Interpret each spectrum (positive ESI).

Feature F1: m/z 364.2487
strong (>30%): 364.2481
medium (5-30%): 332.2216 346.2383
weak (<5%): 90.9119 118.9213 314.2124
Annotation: Composition C21H34NO4+; not identified further. It comes off at 4.1 min.
Possible structures for C21H33NO4 [M+H]+ (probability): Cardiopetalidine, CCN1CC2(C)CCC(O)C34C5CC6CCC(O)(C5C6O)C(O)(CC23)C14: 8% | CCN1CC2(C)CCC(O)C34C1C(CC23)C1(O)CC2(OC)CC4C21CO: 7% | CCN1CC2CCC(O)C34C2CC(C13)C1(O)CC(OC)C2CC4C1C2O (in silico): 6% | none of these: 79%
Annotated peaks: 314.2124 C20H28NO2+ (loss of CH6O2) | 332.2216 C20H30NO3+ (loss of CH4O) | 346.2383 C21H32NO3+ (loss of H2O) | 364.2481 precursor

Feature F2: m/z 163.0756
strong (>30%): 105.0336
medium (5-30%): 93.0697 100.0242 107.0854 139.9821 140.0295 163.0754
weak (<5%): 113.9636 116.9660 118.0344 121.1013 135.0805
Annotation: Composition C10H11O2+; not identified further. It comes off at 4.2 min.
Possible structures (probability): 3-hydroxypropyl benzoate, O=C(OCCCO)c1ccccc1 as [M+H-H2O]+: 5% | Benzoylacetone, CC(=O)CC(=O)c1ccccc1 as [M+H]+: 5% | Allyl benzoate, C=CCOC(=O)c1ccccc1 as [M+H]+: 4% | none of these: 86%
Annotated peaks: 93.0697 C7H9+ (loss of C3H2O2) | 105.0336 C7H5O+ (loss of C3H6O) | 107.0854 C8H11+ (loss of C2O2) | 163.0754 precursor

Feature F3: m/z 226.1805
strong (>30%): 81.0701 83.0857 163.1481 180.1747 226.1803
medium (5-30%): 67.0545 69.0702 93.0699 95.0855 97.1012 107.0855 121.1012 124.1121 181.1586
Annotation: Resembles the [M+H-H2O]+ spectrum of FA 13:1;O2 (m/z 227.1642); the precursor differs by +HN -O. Ion formula C13H24NO2+. Suggests O replaced by NH (such as acid to amide). Treat the relationship as a lead only. It comes off at 4.3 min.
Annotated peaks: 67.0545 C5H7+ | 69.0702 C5H9+ | 81.0701 C6H9+ | 83.0857 C6H11+ | 93.0699 C7H9+ | 95.0855 C7H11+ | 97.1012 C7H13+ | 107.0855 C8H11+ | 121.1012 C9H13+ | 124.1121 C8H14N+ | 163.1481 C12H19+ (loss of CH5NO2) | 180.1747 C12H22N+ (loss of CH2O2) | 181.1586 C12H21O+ (loss of CH3NO) | 226.1803 precursor

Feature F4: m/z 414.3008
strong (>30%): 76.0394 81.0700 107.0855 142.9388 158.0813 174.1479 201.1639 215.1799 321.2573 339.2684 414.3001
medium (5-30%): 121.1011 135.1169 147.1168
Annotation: Glycoursodeoxycholic acid, CC(CCC(=O)NCC(=O)O)C1CCC2C3C(O)CC4CC(O)CCC4(C)C3CCC12C or a close isomer (C26H43NO5, [M+H-2H2O]+). Class: Steroids and steroid derivatives. It comes off at 4.4 min.
Possible structures for C26H43NO5 [M+H-2H2O]+ (probability): Glycoursodeoxycholic acid, CC(CCC(=O)NCC(=O)O)C1CCC2C3C(O)CC4CC(O)CCC4(C)C3CCC12C: 40% | glycodeoxycholic acid, CC(CCC(=O)NCC(=O)O)C1CCC2C3CCC4CC(O)CCC4(C)C3CC(O)C12C: 3% | Glycohyodeoxycholic acid, CC(CCC(=O)NCC(=O)O)C1CCC2C3CC(O)C4CC(O)CCC4(C)C3CCC12C: 3% | none of these: 54%
Annotated peaks: 76.0394 C2H6NO2+ | 81.0700 C6H9+ | 107.0855 C8H11+ | 121.1011 C9H13+ | 135.1169 C10H15+ | 147.1168 C11H15+ | 158.0813 C7H12NO3+ | 174.1479 C9H20NO2+ | 201.1639 C15H21+ | 215.1799 C16H23+ | 321.2573 C24H33+ (loss of C2H7NO3) | 339.2684 C24H35O+ (loss of C2H5NO2) | 414.3001 precursor

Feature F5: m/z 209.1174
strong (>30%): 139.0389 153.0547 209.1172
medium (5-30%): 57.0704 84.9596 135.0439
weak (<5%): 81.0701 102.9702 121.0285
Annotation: Composition C12H17O3+; not identified further. It comes off at 4.5 min.
Annotated peaks: 57.0704 C4H9+ | 121.0285 C7H5O2+ (loss of C5H12O) | 135.0439 C8H7O2+ (loss of C4H10O) | 139.0389 C7H7O3+ (loss of C5H10) | 153.0547 C8H9O3+ (loss of C4H8) | 209.1172 precursor

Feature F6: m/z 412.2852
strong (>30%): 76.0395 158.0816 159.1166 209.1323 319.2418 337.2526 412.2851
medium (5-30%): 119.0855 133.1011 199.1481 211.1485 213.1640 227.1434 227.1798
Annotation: Composition C26H38NO3+; not identified further. Class: Steroids and steroid derivatives. It comes off at 4.5 min.
Annotated peaks: 76.0395 C2H6NO2+ | 119.0855 C9H11+ | 133.1011 C10H13+ | 158.0816 C7H12NO3+ | 159.1166 C12H15+ | 199.1481 C15H19+ | 209.1323 C16H17+ | 211.1485 C16H19+ | 213.1640 C16H21+ | 227.1434 C16H19O+ | 227.1798 C17H23+ | 319.2418 C24H31+ (loss of C2H7NO3) | 337.2526 C24H33O+ (loss of C2H5NO2) | 412.2851 precursor

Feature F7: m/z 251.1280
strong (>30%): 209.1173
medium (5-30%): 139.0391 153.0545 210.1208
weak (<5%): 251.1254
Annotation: Composition C14H19O4+; not identified further. It comes off at 4.5 min.
Possible structures (probability): CCCCCc1oc(CCC(=O)O)c(C(=O)O)c1C as [M+H-H2O]+: 12% | (7-methoxy-2,2-dimethyl-3,4-dihydrochromen-6-yl) acetate, COc1cc2c(cc1OC(C)=O)CCC(C)(C)O2 as [M+H]+: 10% | none of these: 78%
Annotated peaks: 139.0391 C7H7O3+ | 153.0545 C8H9O3+ (loss of C6H10O) | 209.1173 C12H17O3+ (loss of C2H2O) | 251.1254 precursor

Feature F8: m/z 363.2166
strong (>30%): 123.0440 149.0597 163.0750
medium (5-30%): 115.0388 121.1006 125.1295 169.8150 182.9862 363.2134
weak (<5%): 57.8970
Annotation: Composition C21H31O5+; not identified further. It comes off at 4.5 min.
Annotated peaks: 115.0388 C5H7O3+ | 121.1006 C9H13+ | 123.0440 C7H7O2+ | 149.0597 C9H9O2+ | 163.0750 C10H11O2+ | 363.2134 precursor

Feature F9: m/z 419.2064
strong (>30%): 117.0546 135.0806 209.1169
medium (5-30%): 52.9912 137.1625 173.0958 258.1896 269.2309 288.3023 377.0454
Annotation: Likely formula C23H30O7 ([M+H]+, ion C23H31O7+). Class: Benzene and substituted derivatives. It comes off at 4.6 min.
Possible structures for C23H30O7 [M+H]+ (probability): CC(=O)OCC(O)COc1ccc(C(C)(C)c2ccc(OCC(O)CO)cc2)cc1 (in silico): 14% | CC(=O)OC(CO)COc1ccc(C(C)(C)c2ccc(OCC(O)CO)cc2)cc1 (in silico): 5% | none of these: 81%
Annotated peaks: 117.0546 C5H9O3+ | 135.0806 C9H11O+ | 173.0958 C12H13O+ | 209.1169 C12H17O3+

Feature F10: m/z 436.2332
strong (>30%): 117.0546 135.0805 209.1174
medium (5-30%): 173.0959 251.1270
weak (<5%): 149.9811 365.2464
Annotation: Likely formula C23H30O7 ([M+NH4]+, ion C23H34NO7+). It comes off at 4.6 min.
Possible structures for C23H30O7 [M+NH4]+ (probability): CC(=O)OCC(O)COc1ccc(C(C)(C)c2ccc(OCC(O)CO)cc2)cc1 (in silico): 20% | CC(=O)OC(CO)COc1ccc(C(C)(C)c2ccc(OCC(O)CO)cc2)cc1 (in silico): 4% | none of these: 76%
Annotated peaks: 117.0546 C5H9O3+ | 135.0805 C9H11O+ | 173.0959 C12H13O+ | 209.1174 C12H17O3+ | 251.1270 C14H19O4+

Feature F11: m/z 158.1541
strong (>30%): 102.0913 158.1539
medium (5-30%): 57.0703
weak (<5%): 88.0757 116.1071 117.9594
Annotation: Likely formula C9H19NO ([M+H]+, ion C9H20NO+). It comes off at 4.6 min.
Annotated peaks: 57.0703 C4H9+ | 88.0757 C4H10NO+ (loss of C5H10) | 102.0913 C5H12NO+ (loss of C4H8) | 158.1539 precursor

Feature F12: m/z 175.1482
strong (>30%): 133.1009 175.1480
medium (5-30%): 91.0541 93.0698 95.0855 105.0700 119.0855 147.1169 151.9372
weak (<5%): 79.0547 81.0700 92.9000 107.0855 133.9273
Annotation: Composition C13H19+; not identified further. It comes off at 4.6 min.
Annotated peaks: 79.0547 C6H7+ (loss of C7H12) | 81.0700 C6H9+ (loss of C7H10) | 91.0541 C7H7+ (loss of C6H12) | 93.0698 C7H9+ (loss of C6H10) | 95.0855 C7H11+ (loss of C6H8) | 105.0700 C8H9+ (loss of C5H10) | 107.0855 C8H11+ (loss of C5H8) | 119.0855 C9H11+ (loss of C4H8) | 133.1009 C10H13+ (loss of C3H6) | 147.1169 C11H15+ (loss of C2H4) | 175.1480 precursor

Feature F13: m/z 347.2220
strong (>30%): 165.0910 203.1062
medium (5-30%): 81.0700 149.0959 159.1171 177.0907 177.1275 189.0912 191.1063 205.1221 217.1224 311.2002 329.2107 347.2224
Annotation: Composition C21H31O4+; not identified further. It comes off at 4.7 min.
Annotated peaks: 81.0700 C6H9+ | 149.0959 C10H13O+ | 159.1171 C12H15+ | 165.0910 C10H13O2+ | 177.0907 C11H13O2+ | 177.1275 C12H17O+ | 189.0912 C12H13O2+ | 191.1063 C12H15O2+ | 203.1062 C13H15O2+ | 205.1221 C13H17O2+ | 217.1224 C14H17O2+ | 311.2002 C21H27O2+ (loss of 2 H2O) | 329.2107 C21H29O3+ (loss of H2O) | 347.2224 precursor

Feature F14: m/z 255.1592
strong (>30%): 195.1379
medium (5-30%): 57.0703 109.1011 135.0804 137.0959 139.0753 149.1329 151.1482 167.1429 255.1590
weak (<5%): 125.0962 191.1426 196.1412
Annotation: Likely formula C14H22O4 ([M+H]+, ion C14H23O4+). It comes off at 4.8 min.
Annotated peaks: 57.0703 C4H9+ | 109.1011 C8H13+ | 135.0804 C9H11O+ | 137.0959 C9H13O+ | 139.0753 C8H11O2+ | 149.1329 C11H17+ | 151.1482 C11H19+ | 167.1429 C11H19O+ (loss of C3H4O3) | 191.1426 C13H19O+ (loss of CH2O2 + H2O) | 195.1379 C12H19O2+ (loss of C2H4O2) | 255.1590 precursor

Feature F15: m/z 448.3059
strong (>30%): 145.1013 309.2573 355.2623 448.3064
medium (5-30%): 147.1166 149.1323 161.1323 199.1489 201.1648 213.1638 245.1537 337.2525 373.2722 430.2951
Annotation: Composition C26H42NO5+; not identified further. It comes off at 4.8 min.
Annotated peaks: 145.1013 C11H13+ | 147.1166 C11H15+ | 149.1323 C11H17+ | 161.1323 C12H17+ | 199.1489 C15H19+ | 201.1648 C15H21+ | 213.1638 C16H21+ | 245.1537 C16H21O2+ | 309.2573 C23H33+ | 337.2525 C24H33O+ | 355.2623 C24H35O2+ (loss of C2H7NO3) | 430.2951 C26H40NO4+ (loss of H2O) | 448.3064 precursor

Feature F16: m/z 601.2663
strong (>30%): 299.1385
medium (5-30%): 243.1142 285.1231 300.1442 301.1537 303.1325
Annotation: Composition C33H37N4O7+; not identified further. It comes off at 4.8 min.
Annotated peaks: 285.1231 C16H17N2O3+ | 299.1385 C17H19N2O3+ | 301.1537 C17H21N2O3+

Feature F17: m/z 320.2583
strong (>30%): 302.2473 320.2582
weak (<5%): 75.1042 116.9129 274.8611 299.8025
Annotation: Composition C20H34NO2+; not identified further. It comes off at 4.8 min.
Annotated peaks: 302.2473 C20H32NO+ (loss of H2O) | 320.2582 precursor

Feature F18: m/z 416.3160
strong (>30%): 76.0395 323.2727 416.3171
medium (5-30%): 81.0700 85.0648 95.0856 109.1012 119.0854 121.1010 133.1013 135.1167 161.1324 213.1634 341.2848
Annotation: Composition C26H42NO3+; not identified further. Class: Steroids and steroid derivatives. It comes off at 4.8 min.
Annotated peaks: 76.0395 C2H6NO2+ | 81.0700 C6H9+ | 85.0648 C5H9O+ | 95.0856 C7H11+ | 109.1012 C8H13+ | 119.0854 C9H11+ | 121.1010 C9H13+ | 133.1013 C10H13+ | 135.1167 C10H15+ | 161.1324 C12H17+ | 213.1634 C16H21+ | 323.2727 C24H35+ (loss of C2H7NO3) | 341.2848 C24H37O+ (loss of C2H5NO2) | 416.3171 precursor

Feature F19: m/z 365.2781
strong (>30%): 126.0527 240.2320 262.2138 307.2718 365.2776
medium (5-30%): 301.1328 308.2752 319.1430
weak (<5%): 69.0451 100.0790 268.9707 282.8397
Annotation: Lauramidopropyl betaine, CCCCCCCCCCCC(=O)NCCC[N+](C)(C)CC(=O)[O-] or a close isomer (C19H38N2O3, [M+Na]+). It comes off at 4.9 min.
Possible structures for C19H38N2O3 [M+Na]+ (probability): Lauramidopropyl betaine, CCCCCCCCCCCC(=O)NCCC[N+](C)(C)CC(=O)[O-]: 92% | none of these: 8%
Annotated peaks: 69.0451 C3H5N2+ | 126.0527 C4H9NNaO2+ | 240.2320 C15H30NO+ | 262.2138 C15H29NNaO+ | 307.2718 C17H36N2NaO+ (loss of C2H2O2) | 365.2776 precursor

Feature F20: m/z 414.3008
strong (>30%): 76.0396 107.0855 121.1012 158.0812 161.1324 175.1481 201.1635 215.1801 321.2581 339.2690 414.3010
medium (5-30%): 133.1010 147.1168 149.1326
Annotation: [M+H-2H2O]+ of Glycoursodeoxycholic acid (C26H43NO5); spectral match. C12(C)CCC(O)CC1CC(O)C1C2CCC2(C)C(C(C)CCC(=O)NCC(=O)O)CCC12. It comes off at 5.0 min.
Annotated peaks: 76.0396 C2H6NO2+ | 107.0855 C8H11+ | 121.1012 C9H13+ | 133.1010 C10H13+ | 147.1168 C11H15+ | 149.1326 C11H17+ | 158.0812 C7H12NO3+ (*C(C)CCC(=O)NCC(=O)O) | 161.1324 C12H17+ | 175.1481 C13H19+ | 201.1635 C15H21+ | 215.1801 C16H23+ | 321.2581 C24H33+ (loss of C2H7NO3) | 339.2690 C24H35O+ (loss of C2H5NO2) | 414.3010 precursor

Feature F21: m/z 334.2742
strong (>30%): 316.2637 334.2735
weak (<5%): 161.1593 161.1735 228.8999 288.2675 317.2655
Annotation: Composition C21H36NO2+; not identified further. It comes off at 5.2 min.
Annotated peaks: 316.2637 C21H34NO+ (loss of H2O) | 334.2735 precursor

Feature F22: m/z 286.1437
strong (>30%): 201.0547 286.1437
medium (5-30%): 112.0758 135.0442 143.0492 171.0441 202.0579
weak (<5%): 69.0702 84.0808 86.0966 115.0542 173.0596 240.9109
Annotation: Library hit: Piperine; C17H19NO3; [M+H]+; O=C(C=CC=Cc1ccc2c(c1)OCO2)N1CCCCC1. It comes off at 5.3 min.
Annotated peaks: 69.0702 C5H9+ | 84.0808 C5H10N+ tetrahydropyridinium (piperidine type) | 86.0966 C5H12N+ (*N1CCCCC1) | 112.0758 C6H10NO+ (*C(=O)N1CCCCC1) | 115.0542 C9H7+ | 135.0442 C8H7O2+ | 143.0492 C10H7O+ | 171.0441 C11H7O2+ | 173.0596 C11H9O2+ (*C=CC=Cc1ccc2c(c1)OCO2) | 201.0547 C12H9O3+ (*C(=O)C=CC=Cc1ccc2c(c1)OCO2) | 286.1437 precursor

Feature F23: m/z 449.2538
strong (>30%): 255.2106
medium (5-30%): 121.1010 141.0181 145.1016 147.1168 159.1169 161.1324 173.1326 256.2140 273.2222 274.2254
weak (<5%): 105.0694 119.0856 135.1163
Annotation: Composition C25H37O7+; not identified further. It comes off at 5.4 min.
Possible structures for C25H38O8 [M+H-H2O]+ (probability): Androsterone glucuronide, CC12CCC3C(CCC4CC(OC5OC(C(=O)O)C(O)C(O)C5O)CCC43C)C1CCC2=O: 30% | 5alpha-dihydrotestosterone 17-O-(beta-glucuronate), CC12CCC(=O)CC1CCC1C2CCC2(C)C(OC3OC(C(=O)O)C(O)C(O)C3O)CCC12: 12% | none of these: 58%
Annotated peaks: 105.0694 C8H9+ | 119.0856 C9H11+ | 121.1010 C9H13+ | 135.1163 C10H15+ | 141.0181 C6H5O4+ | 145.1016 C11H13+ | 147.1168 C11H15+ | 159.1169 C12H15+ | 161.1324 C12H17+ | 173.1326 C13H17+ | 255.2106 C19H27+ | 273.2222 C19H29O+

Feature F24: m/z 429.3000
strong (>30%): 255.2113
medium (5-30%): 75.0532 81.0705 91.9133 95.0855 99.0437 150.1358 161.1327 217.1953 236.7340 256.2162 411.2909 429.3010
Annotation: Composition C27H41O4+; not identified further. It comes off at 5.5 min.
Annotated peaks: 81.0705 C6H9+ | 95.0855 C7H11+ | 99.0437 C5H7O2+ | 161.1327 C12H17+ | 217.1953 C16H25+ | 255.2113 C19H27+ | 429.3010 precursor

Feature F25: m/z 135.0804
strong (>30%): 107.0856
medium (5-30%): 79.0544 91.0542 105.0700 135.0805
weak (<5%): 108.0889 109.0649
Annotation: Composition C9H11O+; not identified further. Class: Benzene and substituted derivatives. It comes off at 5.5 min.
Annotated peaks: 79.0544 C6H7+ (loss of C3H4O) | 91.0542 C7H7+ (loss of C2H4O) | 105.0700 C8H9+ (loss of CH2O) | 107.0856 C8H11+ (loss of CO) | 109.0649 C7H9O+ (loss of C2H2) | 135.0805 precursor

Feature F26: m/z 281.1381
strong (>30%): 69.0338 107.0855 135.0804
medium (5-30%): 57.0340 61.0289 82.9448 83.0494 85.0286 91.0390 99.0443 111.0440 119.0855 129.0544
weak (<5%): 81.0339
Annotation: Composition C15H21O5+; not identified further. It comes off at 5.6 min.
Possible structures for C15H22O6 [M+H-H2O]+ (probability): Cc1ccc(C2OC(CO)C(O)C(C(O)CO)O2)cc1C: 27% | Cc1ccc(C2OCC(O)C(C(O)C(O)CO)O2)cc1C: 9% | Cc1ccc(C2OCC(O)C(C(O)C(O)CO)O2)c(C)c1: 7% | none of these: 57%
Annotated peaks: 57.0340 C3H5O+ | 61.0289 C2H5O2+ | 69.0338 C4H5O+ | 83.0494 C5H7O+ | 85.0286 C4H5O2+ | 91.0390 C3H7O3+ | 99.0443 C5H7O2+ | 107.0855 C8H11+ | 111.0440 C6H7O2+ | 119.0855 C9H11+ | 129.0544 C6H9O3+ | 135.0804 C9H11O+

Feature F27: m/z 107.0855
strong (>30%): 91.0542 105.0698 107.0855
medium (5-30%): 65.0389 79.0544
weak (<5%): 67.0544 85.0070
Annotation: Composition C8H11+; not identified further. It comes off at 5.6 min.
Annotated peaks: 65.0389 C5H5+ (loss of C3H6) | 79.0544 C6H7+ (loss of C2H4) | 91.0542 C7H7+ (loss of CH4) | 107.0855 precursor

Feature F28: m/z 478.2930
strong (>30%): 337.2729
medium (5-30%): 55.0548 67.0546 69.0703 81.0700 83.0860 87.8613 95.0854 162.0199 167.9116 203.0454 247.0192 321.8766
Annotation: Lipid: LPE 18:2 (C23H44NO7P, [M+H]+). It comes off at 5.9 min.
Annotated peaks: 55.0548 C4H7+ | 67.0546 C5H7+ | 69.0703 C5H9+ | 81.0700 C6H9+ | 83.0860 C6H11+ | 95.0854 C7H11+ | 337.2729 C21H37O3+

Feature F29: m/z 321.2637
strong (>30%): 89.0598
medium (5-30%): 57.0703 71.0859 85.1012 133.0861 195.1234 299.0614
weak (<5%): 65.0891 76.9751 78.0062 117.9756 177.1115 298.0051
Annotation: Likely formula C17H36O5 ([M+H]+, ion C17H37O5+). It comes off at 5.9 min.
Possible structures for C17H36O5 [M+H]+ (probability): 2-[2-[2-(2-nonoxyethoxy)ethoxy]ethoxy]ethanol, CCCCCCCCCOCCOCCOCCOCCO: 30% | 2-[2-[2-[2-(7-methyloctoxy)ethoxy]ethoxy]ethoxy]ethanol, CC(C)CCCCCCOCCOCCOCCOCCO: 4% | none of these: 66%
Annotated peaks: 57.0703 C4H9+ | 71.0859 C5H11+ | 85.1012 C6H13+ | 195.1234 C8H19O5+

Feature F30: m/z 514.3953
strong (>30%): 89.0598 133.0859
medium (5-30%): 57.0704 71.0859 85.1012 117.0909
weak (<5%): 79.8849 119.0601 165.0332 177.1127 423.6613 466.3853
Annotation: Likely formula C25H52O9 ([M+NH4]+, ion C25H56NO9+). Class: Organooxygen compounds. It comes off at 5.9 min.
Possible structures for C25H52O9 [M+NH4]+ (probability): CCCCCCCCCOCCOCCOCCOCCOCCOCCOCCOCCO: 46% | CC(C)CCCCCCOCCOCCOCCOCCOCCOCCOCCOCCO (in silico): 3% | none of these: 51%
Annotated peaks: 57.0704 C4H9+ | 71.0859 C5H11+ | 85.1012 C6H13+ | 89.0598 C4H9O2+ | 117.0909 C6H13O2+ | 133.0859 C6H13O3+ | 177.1127 C8H17O4+

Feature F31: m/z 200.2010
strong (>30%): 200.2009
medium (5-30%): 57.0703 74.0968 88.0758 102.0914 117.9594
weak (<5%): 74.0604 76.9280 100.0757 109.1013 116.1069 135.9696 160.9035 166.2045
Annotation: Likely formula C12H25NO ([M+H]+, ion C12H26NO+). Class: Fatty Acyls. It comes off at 6.0 min.
Possible structures for C12H25NO [M+H]+ (probability): N,N-diethyloctanamide, CCCCCCCC(=O)N(CC)CC: 9% | Dodecanamide, CCCCCCCCCCCC(N)=O: 7% | none of these: 84%
Annotated peaks: 57.0703 C4H9+ | 74.0604 C3H8NO+ | 74.0968 C4H12N+ | 88.0758 C4H10NO+ | 100.0757 C5H10NO+ | 102.0914 C5H12NO+ (loss of C7H14) | 109.1013 C8H13+ (loss of C4H13NO) | 116.1069 C6H14NO+ (loss of C6H12) | 200.2009 precursor

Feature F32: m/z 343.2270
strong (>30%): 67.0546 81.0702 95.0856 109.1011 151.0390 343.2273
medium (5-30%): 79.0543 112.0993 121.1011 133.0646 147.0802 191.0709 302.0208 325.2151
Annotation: Composition C22H31O3+; not identified further. It comes off at 6.1 min.
Annotated peaks: 67.0546 C5H7+ | 79.0543 C6H7+ | 81.0702 C6H9+ | 95.0856 C7H11+ | 109.1011 C8H13+ | 121.1011 C9H13+ | 133.0646 C9H9O+ | 147.0802 C10H11O+ | 151.0390 C8H7O3+ | 191.0709 C11H11O3+ | 343.2273 precursor

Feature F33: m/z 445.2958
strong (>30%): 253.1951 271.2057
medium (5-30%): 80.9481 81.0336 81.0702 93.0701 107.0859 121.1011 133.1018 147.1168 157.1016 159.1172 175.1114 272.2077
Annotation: Likely formula C27H40O5 ([M+H]+, ion C27H41O5+). It comes off at 6.2 min.
Annotated peaks: 81.0336 C5H5O+ | 81.0702 C6H9+ | 93.0701 C7H9+ | 107.0859 C8H11+ | 121.1011 C9H13+ | 133.1018 C10H13+ | 147.1168 C11H15+ | 157.1016 C12H13+ | 159.1172 C12H15+ | 175.1114 C12H15O+ | 253.1951 C19H25+ | 271.2057 C19H27O+

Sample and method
Organism: Homo sapiens
Instrument: Q Exactive
Study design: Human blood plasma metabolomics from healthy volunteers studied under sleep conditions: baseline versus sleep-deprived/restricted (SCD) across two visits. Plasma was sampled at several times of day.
Time: Visit2
Material: blood plasma
Extract: methanol-water (4:1)
Sampling clock time: 11:15
Method: C18 positive mode Q Exactive
Clinical group: sleep deprivation
Study: ONR Primary - Human-Plasma
